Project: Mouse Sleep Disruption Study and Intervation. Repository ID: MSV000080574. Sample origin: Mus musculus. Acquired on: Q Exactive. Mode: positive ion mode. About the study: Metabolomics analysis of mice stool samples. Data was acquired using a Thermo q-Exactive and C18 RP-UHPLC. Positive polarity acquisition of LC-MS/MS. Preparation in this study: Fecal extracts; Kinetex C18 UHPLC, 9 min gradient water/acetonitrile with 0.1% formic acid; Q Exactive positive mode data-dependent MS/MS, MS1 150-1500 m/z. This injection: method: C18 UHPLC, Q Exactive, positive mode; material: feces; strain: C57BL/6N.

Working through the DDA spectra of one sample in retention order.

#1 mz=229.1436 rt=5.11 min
163.9650 2313
148.0871 384
145.9545 525
134.9622 416
119.9751 1556
118.9672 689
117.9595 508
117.0183 2659 C4H5O4+
116.9517 1078
100.0110 431
99.0077 10000 C4H3O3+
95.0854 456 C7H11+
57.0704 3157 C4H9+
Likely formula C12H20O4 ([M+H]+, ion C12H21O4+). Likely class: Fatty Acyls. Confidence 0.99.
Ranked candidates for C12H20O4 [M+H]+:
- bis(2-methylpropyl) (E)-but-2-enedioate, CC(C)COC(=O)C=CC(=O)OCC(C)C: 0.08
- Dibutyl maleate, CCCCOC(=O)C=CC(=O)OCCCC: 0.05
- none of these: 0.87

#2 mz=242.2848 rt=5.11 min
242.2841 10000 precursor
219.2648 134
200.2017 1013
197.1898 152
184.8886 153
178.9596 505
136.9273 138
135.1166 190
131.0854 153
123.1165 250
121.1003 128
109.1009 514
99.9118 140
99.0800 140
97.9581 124
95.0855 278
90.9765 236
85.1011 635 C6H13+
83.0856 190 C6H11+
81.0699 136
71.0859 1071 C5H11+
69.0701 272 C5H9+
67.9685 113
66.9112 114
62.0477 121
57.0704 1436 C4H9+
Composition C16H36N+; not identified further. Confidence 0.93.

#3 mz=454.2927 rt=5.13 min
447.3486 600
437.3392 816
314.2765 1852
313.2732 7788 C19H37O3+
289.2154 852 C19H29O2+
283.2821 2031
282.2787 10000 C18H36NO+
261.1852 867
189.1639 585 C14H21+
161.1328 669 C12H17+
159.1173 791 C12H15+
155.0106 644 C3H8O5P+
149.1326 596 C11H17+
147.1169 756 C11H15+
145.1014 665 C11H13+
135.1166 1451 C10H15+
123.1169 649 C9H15+
121.1012 821 C9H13+
119.0855 710 C9H11+
109.1014 1421 C8H13+
107.0855 1257 C8H11+
105.0701 586 C8H9+
95.0855 3125 C7H11+
85.1013 676 C6H13+
81.0701 1343 C6H9+
71.0859 782 C5H11+
62.0605 1801 C2H8NO+
57.0704 1014 C4H9+
LPE 16:0, C21H44NO7P, [M+H]+; lysophosphatidylethanolamine by its class-specific fragments.

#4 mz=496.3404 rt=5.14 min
496.3401 1153 precursor
478.3289 556 C24H49NO6P+
185.0771 435
184.0733 10000 C5H15NO4P+
124.9998 596 C2H6O4P+
105.1103 407
104.1070 8657 C5H14NO+
86.0965 1792 C5H12N+
60.0812 520 C3H10N+
[M+H]+ of LPC 16:0, C24H50NO7P (rule-based lipid annotation).
